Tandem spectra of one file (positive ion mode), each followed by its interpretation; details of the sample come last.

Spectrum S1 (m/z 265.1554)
#1 89.037 <3>
#2 117.035 <19> <C8H5O+>
#3 134.037 <4>
#4 145.029 <100> <C9H5O2+>
#5 146.034 <8>
#6 149.059 <25>
#7 177.014 <3>
#8 177.056 <94> <C10H9O3+ feruloyl acylium>
#9 178.058 <12>
ID: Level 2: Feruloylputrescine | C14H20N2O3 | [M+H]+ | COc1cc(C=CC(=O)NCCCCN)ccc1O. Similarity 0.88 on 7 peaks. Eluted at 2.0 min.

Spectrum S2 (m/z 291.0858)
#1 93.036 <4>
#2 95.050 <5> <C6H7O+>
#3 119.050 <11> <C8H7O+>
#4 123.045 <64> <C7H7O2+>
#5 124.049 <11>
#6 133.064 <3>
#7 135.042 <3>
#8 137.061 <3>
#9 139.039 <100> <C7H7O3+>
#10 140.045 <7>
#11 143.050 <4> <C10H7O+>
#12 147.044 <41> <C9H7O2+>
#13 151.042 <5>
#14 161.060 <20> <C10H9O2+>
#15 165.056 <6> <C9H9O3+>
#16 179.068 <7>
#17 189.056 <5> <C11H9O3+>
#18 207.066 <13> <C11H11O4+ loss of C4H4O2>
ID: Neutral formula C15H14O6 ([M+H]+); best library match epicatechin, SMILES Oc1cc(O)c2c(c1)OC(c1ccc(O)c(O)c1)C(O)C2. Alternative with the same formula: 3`,4,4`,5,7-Pentahydroxyflavan (Oc1cc(O)c2c(c1)OC(c1ccc(O)c(O)c1)CC2O). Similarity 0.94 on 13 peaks. Eluted at 3.0 min.

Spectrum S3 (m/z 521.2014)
#1 103.055 <13> <C8H7+>
#2 105.071 <4>
#3 131.050 <100> <C9H7O+>
#4 132.054 <9>
#5 133.064 <7>
#6 137.051 <3>
#7 161.061 <19> <C10H9O2+>
#8 163.075 <30> <C10H11O2+>
#9 164.080 <3>
#10 291.100 <3>
#11 311.127 <3>
ID: Composition C26H33O11+; not identified further. (p = 1.00). Eluted at 3.3 min.

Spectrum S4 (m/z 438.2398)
#1 119.049 <6> <C8H7O+>
#2 129.140 <2> <C7H17N2+>
#3 146.166 <2> <C7H20N3+>
#4 147.045 <100> <C9H7O2+ coumaroyl acylium>
#5 148.048 <11>
#6 172.145 <2> <C8H18N3O+>
#7 204.103 <79> <C12H14NO2+>
#8 205.106 <10>
#9 218.119 <10>
#10 221.128 <2> <C12H17N2O2+>
#11 265.087 <2>
#12 275.177 <9> <C16H23N2O2+>
#13 292.203 <30> <C16H26N3O2+>
#14 293.205 <6>
#15 420.230 <2>
#16 421.216 <3>
#17 436.223 <3>
#18 438.239 <25> <precursor>
ID: Level 2: Dicoumaroyl Spermidine | C25H31N3O4 | [M+H]+ | O=C(C=Cc1ccc(O)cc1)NCCCCNCCCNC(=O)C=Cc1ccc(O)cc1. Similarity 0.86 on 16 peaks. Eluted at 3.8 min.

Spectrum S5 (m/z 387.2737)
#1 178.118 <19>
#2 205.132 <100> <C10H18N2NaO+>
#3 206.135 <12>
#4 223.142 <3>
ID: Composition C20H36N4NaO2+; not identified further. (p = 0.98). Eluted at 4.1 min.

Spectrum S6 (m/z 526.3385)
#1 128.110 <3>
#2 346.277 <5> <C22H36NO2+>
#3 364.284 <11> <C22H38NO3+>
#4 365.289 <3>
#5 366.297 <2>
#6 508.263 <1>
#7 508.329 <9> <C28H46NO7+ loss of H2O>
#8 509.336 <3>
#9 526.337 <100> <precursor>
ID: C28H48NO8+; most likely C28H47NO8 as [M+H]+. No structure assigned. (p = 0.93). Eluted at 4.1 min.

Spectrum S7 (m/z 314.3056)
#1 149.059 <5>
#2 242.251 <4>
#3 294.286 <6>
#4 296.296 <47> <C19H38NO+ loss of H2O>
#5 297.300 <6>
#6 312.290 <12>
#7 314.306 <100> <precursor>
ID: C19H40NO2+; most likely C19H39NO2 as [M+H]+. No structure assigned. (p = 0.94). Eluted at 4.9 min.

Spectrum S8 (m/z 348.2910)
#1 84.083 <2>
#2 95.084 <2>
#3 107.051 <7> <C7H7O+>
#4 147.077 <2>
#5 330.230 <2>
#6 330.280 <47> <C22H36NO+ loss of H2O>
#7 331.284 <11>
#8 348.291 <100> <precursor>
ID: Composition C22H38NO2+; not identified further. (p = 1.00). Eluted at 5.4 min.

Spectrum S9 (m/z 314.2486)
#1 84.083 <5>
#2 91.053 <3>
#3 98.097 <3>
#4 115.054 <3>
#5 117.069 <3> <C9H9+>
#6 128.063 <9> <C10H8+•>
#7 129.070 <5> <C10H9+>
#8 131.086 <3> <C10H11+>
#9 141.072 <6>
#10 142.078 <5>
#11 143.084 <5>
#12 153.070 <2>
#13 155.085 <7>
#14 206.190 <6> <C14H24N+>
#15 296.238 <75> <C21H30N+ loss of H2O>
#16 297.241 <19>
#17 312.232 <4>
#18 314.249 <100> <precursor>
ID: C21H32NO+; most likely C21H31NO as [M+H]+. No structure assigned. (p = 0.89). Eluted at 5.7 min.
Structure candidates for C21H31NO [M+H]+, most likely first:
  0.13 1-cyclohexyl-5-(diethylamino)-1-phenylpent-3-yn-1-ol, CCN(CC)CC#CCC(O)(c1ccccc1)C1CCCCC1
  0.87 other

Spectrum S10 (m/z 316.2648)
#1 79.055 <4> <C6H7+>
#2 84.081 <4> <C5H10N+>
#3 91.056 <3>
#4 105.072 <2>
#5 117.071 <2>
#6 119.090 <2>
#7 128.062 <2>
#8 129.069 <4>
#9 130.079 <2>
#10 131.087 <5> <C10H11+>
#11 143.083 <4>
#12 145.100 <3>
#13 149.061 <2>
#14 206.191 <3> <C14H24N+>
#15 298.254 <81> <C21H32N+ loss of H2O>
#16 299.259 <13>
#17 300.262 <2>
#18 316.264 <100> <precursor>
ID: C21H34NO+; most likely C21H33NO as [M+H]+. No structure assigned. (p = 0.93). Eluted at 5.8 min.
Structure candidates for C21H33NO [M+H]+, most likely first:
  0.20 1-cyclohexyl-1-phenyl-4-piperidin-1-ylbutan-1-ol, OC(CCCN1CCCCC1)(c1ccccc1)C1CCCCC1
  0.80 other

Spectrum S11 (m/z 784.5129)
#1 184.075 <5>
#2 245.226 <5> <C18H29+>
#3 263.238 <14> <C18H31O+>
#4 319.271 <4>
#5 337.272 <14> <C21H37O3+>
#6 350.268 <14> <C21H36NO3+>
#7 437.199 <4>
#8 599.502 <100>
#9 600.507 <50>
#10 601.511 <13>
#11 641.507 <8> <C41H70O3P+>
ID: Level 3: PS 36:4 | C42H74NO10P | [M+H]+. Eluted at 6.3 min.

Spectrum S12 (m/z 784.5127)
#1 81.072 <2>
#2 95.087 <4> <C7H11+>
#3 109.102 <3>
#4 121.101 <3>
#5 123.120 <2>
#6 151.147 <2>
#7 161.132 <2>
#8 184.074 <7>
#9 245.225 <4>
#10 263.238 <7> <C18H31O+>
#11 337.273 <9> <C21H37O3+>
#12 338.278 <3>
#13 350.272 <8> <C21H36NO3+>
#14 351.276 <2>
#15 599.504 <100> <C39H67O4+>
#16 600.506 <47>
#17 601.510 <10>
#18 641.511 <3>
ID: PS 36:4, C42H74NO10P, [M+H]+; phosphatidylserine by its class-specific fragments. Sum composition; the individual chains are not resolved. Eluted at 6.9 min.

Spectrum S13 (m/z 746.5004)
#1 95.089 <4>
#2 109.102 <4> <C8H13+>
#3 123.114 <3>
#4 137.131 <2>
#5 225.224 <5>
#6 263.232 <3>
#7 299.260 <9> <C18H35O3+>
#8 312.254 <2>
#9 337.275 <5> <C21H37O3+>
#10 350.267 <6>
#11 379.223 <3>
#12 507.243 <3>
#13 508.257 <2>
#14 561.364 <2>
#15 561.489 <100> <C36H65O4+>
#16 562.494 <46>
#17 563.499 <13>
#18 588.401 <2>
ID: Lipid: PS 33:2 (C39H72NO10P, [M+H]+). Sum composition; the individual chains are not resolved. Eluted at 7.5 min.

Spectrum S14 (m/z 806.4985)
#1 120.967 <11>
#2 207.999 <100> <C3H8NNaO6P+>
#3 507.253 <6>
#4 599.507 <20>
#5 600.505 <12>
#6 621.480 <15>
#7 622.497 <5>
#8 719.462 <6>
#9 746.467 <5>
#10 806.490 <29> <precursor>
ID: C42H74NNaO10P+; most likely C42H74NO10P as [M+Na]+. No structure assigned. (p = 0.97). Eluted at 7.5 min.

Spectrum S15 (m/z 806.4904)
#1 207.998 <100> <C3H8NNaO6P+>
#2 209.002 <4>
#3 501.232 <4>
#4 547.475 <4>
#5 599.507 <15>
#6 600.505 <8>
#7 601.517 <5>
#8 621.488 <12>
#9 622.488 <6>
#10 746.471 <7> <C40H70NNaO8P+ loss of C2H4O2>
#11 806.493 <20> <precursor>
ID: C42H74NNaO10P+; most likely C42H74NO10P as [M+Na]+. No structure assigned. (p = 0.96). Eluted at 7.6 min.

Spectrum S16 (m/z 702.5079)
#1 95.087 <4>
#2 109.101 <3>
#3 121.101 <2>
#4 123.117 <4> <C9H15+>
#5 175.146 <2>
#6 184.075 <7>
#7 225.222 <9> <C15H29O+>
#8 245.225 <3>
#9 263.239 <5> <C18H31O+>
#10 264.239 <2>
#11 268.266 <3>
#12 299.258 <3>
#13 306.279 <8> <C20H36NO+>
#14 337.272 <4>
#15 561.489 <100> <C36H65O4+>
#16 562.492 <51>
#17 563.499 <11>
#18 644.010 <3>
ID: Composition C38H73NO8P+; not identified further. Class: Glycerophospholipids. (p = 1.00). Eluted at 7.9 min.

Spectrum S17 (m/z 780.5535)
#1 109.103 <2>
#2 123.118 <3>
#3 133.103 <2>
#4 184.075 <61> <C5H15NO4P+>
#5 185.076 <3>
#6 263.238 <9> <C18H31O+>
#7 305.251 <3>
#8 337.274 <10> <C21H37O3+>
#9 338.279 <2>
#10 350.270 <9> <C21H36NO3+>
#11 361.274 <2>
#12 599.504 <100> <C39H67O4+>
#13 600.507 <24>
#14 601.511 <2>
#15 639.495 <2>
#16 641.516 <7>
#17 642.515 <4>
#18 780.554 <6> <precursor>
ID: PC 36:5, C44H78NO8P, [M+H]+; phosphatidylcholine by its class-specific fragments. Eluted at 7.9 min.

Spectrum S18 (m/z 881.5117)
#1 265.007 <2>
#2 283.020 <100> <C6H13NaO9P+>
#3 284.024 <7>
#4 439.224 <5>
#5 564.212 <4>
#6 599.504 <18>
#7 600.508 <11>
#8 601.276 <2>
#9 601.515 <6>
#10 621.480 <6>
#11 622.491 <4>
#12 639.501 <3>
#13 640.506 <2>
#14 850.459 <3>
#15 878.497 <2>
#16 881.516 <28> <precursor>
ID: C45H79NaO13P+; most likely C45H79O13P as [M+Na]+. No structure assigned. Class: Glycerophospholipids. (p = 0.98). Eluted at 8.0 min.

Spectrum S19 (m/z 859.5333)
#1 81.072 <2>
#2 95.085 <4>
#3 109.104 <2>
#4 123.119 <2>
#5 137.133 <3>
#6 161.133 <2>
#7 163.148 <2>
#8 245.228 <2>
#9 263.237 <10> <C18H31O+>
#10 264.028 <2>
#11 264.241 <2>
#12 283.019 <3>
#13 319.265 <2>
#14 337.274 <8> <C21H37O3+>
#15 599.394 <2>
#16 599.503 <100> <C39H67O4+>
#17 600.506 <50>
#18 601.509 <13>
ID: C45H80O13P+; most likely C45H79O13P as [M+H]+. No structure assigned. Class: Glycerophospholipids. (p = 0.97). Eluted at 8.1 min.

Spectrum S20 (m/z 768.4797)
#1 120.967 <9>
#2 184.074 <15>
#3 207.999 <100> <C3H8NNaO6P+>
#4 209.002 <3>
#5 210.001 <3>
#6 225.217 <1>
#7 263.240 <2>
#8 439.222 <3>
#9 561.489 <19>
#10 562.488 <9> <C35H64NO4+>
#11 563.501 <2>
#12 583.472 <9>
#13 584.478 <4>
#14 587.500 <2>
#15 681.457 <5>
#16 682.429 <1>
#17 682.473 <2>
#18 768.479 <19> <precursor>
ID: C39H72NNaO10P+; most likely C39H72NO10P as [M+Na]+. No structure assigned. (p = 0.98). Eluted at 8.4 min.

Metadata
Source given for the study: food metagenome
MS platform: maXis
Preparation in this study: Standard ethanol extraction; C18 reversed-phase UHPLC; Bruker maXis Impact QTOF, positive polarity LC-MS/MS.
Method: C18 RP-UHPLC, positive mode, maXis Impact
Material: taro root
Extract: ethanol
Data set: GFOP - Food - Plate20 fruit/veg
